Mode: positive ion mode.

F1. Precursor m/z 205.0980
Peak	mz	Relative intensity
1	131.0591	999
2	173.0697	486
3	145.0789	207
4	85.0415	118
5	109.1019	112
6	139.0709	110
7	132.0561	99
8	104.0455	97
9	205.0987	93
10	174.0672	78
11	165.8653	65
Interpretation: Ion C11H13N2O2+, likely [M+H]+ of C11H12N2O2; structure open. Estimated probability 0.96. Observed at 1.6 min.
Annotated peaks: 85.0415 C3H5N2O+ (loss of C8H8O) | 109.1019 C8H13+ (loss of C3N2O2) | 131.0591 C8H7N2+ (loss of C3H6O2) | 173.0697 C10H9N2O+ (loss of CH4O) | 205.0987 C11H13N2O2+ (precursor)

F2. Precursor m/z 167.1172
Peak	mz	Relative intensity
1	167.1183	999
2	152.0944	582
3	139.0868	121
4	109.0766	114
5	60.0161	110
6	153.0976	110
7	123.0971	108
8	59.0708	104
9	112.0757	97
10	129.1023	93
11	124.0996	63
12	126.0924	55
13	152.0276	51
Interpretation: Ion C9H15N2O+, likely [M+H]+ of C9H14N2O; structure open. Estimated probability 0.94. Observed at 2.7 min.
Annotated peaks: 109.0766 C6H9N2+ (loss of C3H6O) | 112.0757 C6H10NO+ (loss of C3H5N) | 126.0924 C7H12NO+ (loss of C2H3N) | 129.1023 C6H13N2O+ (loss of C3H2) | 139.0868 C7H11N2O+ (loss of C2H4) | 167.1183 C9H15N2O+ (precursor)
Structure candidates for C9H14N2O [M+H]+, most likely first: CCC(C)c1nccnc1OC, p=36% | 4-ethyl-6-propan-2-ylpyrimidin-5-ol, CCc1ncnc(C(C)C)c1O, p=3% | none of these, p=61%

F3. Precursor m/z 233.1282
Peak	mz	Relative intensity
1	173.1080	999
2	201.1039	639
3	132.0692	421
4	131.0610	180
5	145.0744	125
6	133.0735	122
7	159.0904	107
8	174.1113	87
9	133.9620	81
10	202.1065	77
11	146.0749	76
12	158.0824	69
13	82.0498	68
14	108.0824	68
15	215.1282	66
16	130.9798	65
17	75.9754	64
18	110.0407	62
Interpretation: Ion C13H17N2O2+, likely [M+H]+ of C13H16N2O2; structure open. Estimated probability 0.81. Observed at 3.0 min.
Annotated peaks: 108.0824 C7H10N+ (loss of C6H7NO2) | 131.0610 C8H7N2+ (loss of C5H10O2) | 145.0744 C9H9N2+ (loss of C4H8O2) | 159.0904 C10H11N2+ (loss of C3H6O2) | 173.1080 C11H13N2+ (loss of C2H4O2) | 201.1039 C12H13N2O+ (loss of CH4O)

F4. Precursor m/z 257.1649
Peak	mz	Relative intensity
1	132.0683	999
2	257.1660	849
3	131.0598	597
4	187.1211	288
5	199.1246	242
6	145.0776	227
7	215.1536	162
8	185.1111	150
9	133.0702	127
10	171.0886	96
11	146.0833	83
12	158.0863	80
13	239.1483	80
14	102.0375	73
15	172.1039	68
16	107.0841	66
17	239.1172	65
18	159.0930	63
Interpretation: Ion C16H21N2O+, likely [M+H]+ of C16H20N2O; structure open. Class: Benzimidazoles. Estimated probability 0.94. Observed at 3.3 min.
Annotated peaks: 107.0841 C8H11+ (loss of C8H10N2O) | 131.0598 C8H7N2+ (loss of C8H14O) | 145.0776 C9H9N2+ (loss of C7H12O) | 159.0930 C10H11N2+ (loss of C6H10O) | 187.1211 C12H15N2+ (loss of C4H6O) | 199.1246 C13H15N2+ (loss of C3H6O) | 215.1536 C14H19N2+ (loss of C2H2O) | 257.1660 C16H21N2O+ (precursor)

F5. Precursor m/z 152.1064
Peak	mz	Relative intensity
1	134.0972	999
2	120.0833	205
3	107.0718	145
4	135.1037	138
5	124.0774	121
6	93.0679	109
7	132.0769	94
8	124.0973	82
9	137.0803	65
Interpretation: Ion C9H14NO+, likely [M+H]+ of C9H13NO; structure open. Estimated probability 0.95. Observed at 3.3 min.
Annotated peaks: 124.0774 C7H10NO+ (loss of C2H4) | 134.0972 C9H12N+ (loss of H2O)
Structure candidates for C9H13NO [M+H]+, most likely first: Halostachine, CNCC(O)c1ccccc1, p=15% | OC1CCC2=C1NCCC=C2 (in silico), p=7% | none of these, p=78%

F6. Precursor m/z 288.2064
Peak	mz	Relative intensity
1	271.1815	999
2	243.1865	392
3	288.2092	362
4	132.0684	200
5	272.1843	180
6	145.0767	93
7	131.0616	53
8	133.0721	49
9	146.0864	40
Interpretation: Ion C17H26N3O+, likely [M+H]+ of C17H25N3O; structure open. Estimated probability 0.97. Observed at 3.6 min.
Annotated peaks: 131.0616 C8H7N2+ (loss of C9H19NO) | 145.0767 C9H9N2+ (loss of C8H17NO) | 243.1865 C16H23N2+ (loss of CH3NO) | 271.1815 C17H23N2O+ (loss of NH3) | 288.2092 C17H26N3O+ (precursor)
Structure candidates for C17H25N3O [M+H]+, most likely first: NC(=O)CCCCCCCCCc1nc2ccccc2[nH]1 (in silico), p=14% | none of these, p=86%

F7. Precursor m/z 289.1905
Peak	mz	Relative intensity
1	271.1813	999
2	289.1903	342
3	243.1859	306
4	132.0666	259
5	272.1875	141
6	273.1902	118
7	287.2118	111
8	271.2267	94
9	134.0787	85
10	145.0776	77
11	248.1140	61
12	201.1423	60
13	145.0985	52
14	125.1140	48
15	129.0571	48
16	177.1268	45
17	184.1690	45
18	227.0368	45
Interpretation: Ion C17H25N2O2+, likely [M+H]+ of C17H24N2O2; structure open. Estimated probability 0.91. Observed at 4.0 min.
Annotated peaks: 145.0776 C9H9N2+ (loss of C8H16O2) | 145.0985 C6H13N2O2+ (loss of C11H12) | 177.1268 C12H17O+ (loss of C5H8N2O) | 184.1690 C11H22NO+ (loss of C6H3NO) | 243.1859 C16H23N2+ (loss of CH2O2) | 271.1813 C17H23N2O+ (loss of H2O) | 289.1903 C17H25N2O2+ (precursor)
Structure candidates for C17H24N2O2 [M+H]+, most likely first: O=C(O)CCCCCCCCCc1nc2ccccc2[nH]1 (in silico), p=19% | none of these, p=81%

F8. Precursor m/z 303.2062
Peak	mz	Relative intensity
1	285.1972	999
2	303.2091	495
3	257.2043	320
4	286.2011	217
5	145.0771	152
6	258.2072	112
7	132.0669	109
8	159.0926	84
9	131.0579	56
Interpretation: Ion C18H27N2O2+, likely [M+H]+ of C18H26N2O2; structure open. Estimated probability 0.96. Observed at 4.3 min.
Annotated peaks: 145.0771 C9H9N2+ (loss of C9H18O2) | 159.0926 C10H11N2+ (loss of C8H16O2) | 257.2043 C17H25N2+ (loss of CH2O2) | 285.1972 C18H25N2O+ (loss of H2O) | 303.2091 C18H27N2O2+ (precursor)
Structure candidates for C18H26N2O2 [M+H]+, most likely first: O=C(O)CCCCCCCCCCc1nc2ccccc2[nH]1 (in silico), p=22% | none of these, p=78%

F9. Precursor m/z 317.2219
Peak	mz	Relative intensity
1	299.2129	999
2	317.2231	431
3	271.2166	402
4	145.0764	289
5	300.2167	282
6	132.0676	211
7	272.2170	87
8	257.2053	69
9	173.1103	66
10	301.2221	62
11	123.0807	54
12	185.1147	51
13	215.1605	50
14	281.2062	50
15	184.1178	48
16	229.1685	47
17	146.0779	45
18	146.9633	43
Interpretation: Ion C19H29N2O2+, likely [M+H]+ of C19H28N2O2; structure open. Estimated probability 0.95. Observed at 4.6 min.
Annotated peaks: 123.0807 C8H11O+ (loss of C11H18N2O) | 145.0764 C9H9N2+ (loss of C10H20O2) | 229.1685 C15H21N2+ (loss of C4H8O2) | 271.2166 C18H27N2+ (loss of CH2O2) | 299.2129 C19H27N2O+ (loss of H2O) | 317.2231 C19H29N2O2+ (precursor)
Structure candidates for C19H28N2O2 [M+H]+, most likely first: O=C(O)CCCCCCCCCCCc1nc2ccccc2[nH]1 (in silico), p=22% | none of these, p=78%

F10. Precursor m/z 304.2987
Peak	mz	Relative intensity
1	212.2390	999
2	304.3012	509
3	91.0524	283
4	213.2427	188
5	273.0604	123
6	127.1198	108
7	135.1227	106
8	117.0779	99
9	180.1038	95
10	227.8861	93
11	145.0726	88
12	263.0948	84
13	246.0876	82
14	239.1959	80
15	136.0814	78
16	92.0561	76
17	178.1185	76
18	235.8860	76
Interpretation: Composition C21H38N+; not identified further. Class: Benzene and substituted derivatives. Estimated probability 0.99. Observed at 6.4 min.
Annotated peaks: 91.0524 C7H7+ | 212.2390 C14H30N+ (loss of C7H8) | 304.3012 C21H38N+ (precursor)

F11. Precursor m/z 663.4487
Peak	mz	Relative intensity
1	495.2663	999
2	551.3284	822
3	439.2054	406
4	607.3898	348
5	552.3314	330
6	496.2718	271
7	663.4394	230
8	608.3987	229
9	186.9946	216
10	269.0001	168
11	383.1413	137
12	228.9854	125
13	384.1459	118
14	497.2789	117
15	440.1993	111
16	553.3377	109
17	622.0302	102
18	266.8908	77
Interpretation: [M+H]+ of C42H63O4P. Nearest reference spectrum Tris(2,4-di-tert-butylphenyl)phosphate, CC(C)(C)c1ccc(OP(=O)(Oc2ccc(C(C)(C)C)cc2C(C)(C)C)Oc2ccc(C(C)(C)C)cc2C(C)(C)C)c(C(C)(C)C)c1; the fit is partial, so an isomer is as likely. Belongs to Organic acids and derivatives > Organic phosphoric acids and derivatives. Observed at 9.2 min.
Annotated peaks: 383.1413 C22H24O4P+ | 439.2054 C26H32O4P+ | 495.2663 C30H40O4P+ (loss of C12H24) | 497.2789 C30H42O4P+ (loss of C12H22) | 551.3284 C34H48O4P+ (loss of C8H16) | 607.3898 C38H56O4P+ (loss of C4H8)

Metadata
Acquired on: impact
Sample: method: injection 20 uL; material: sea surface water; extract: carbon solid-phase filter
Study: CAICE CARB C18 Aerosol Headspace Samples Maxis Impact LCMS Runs
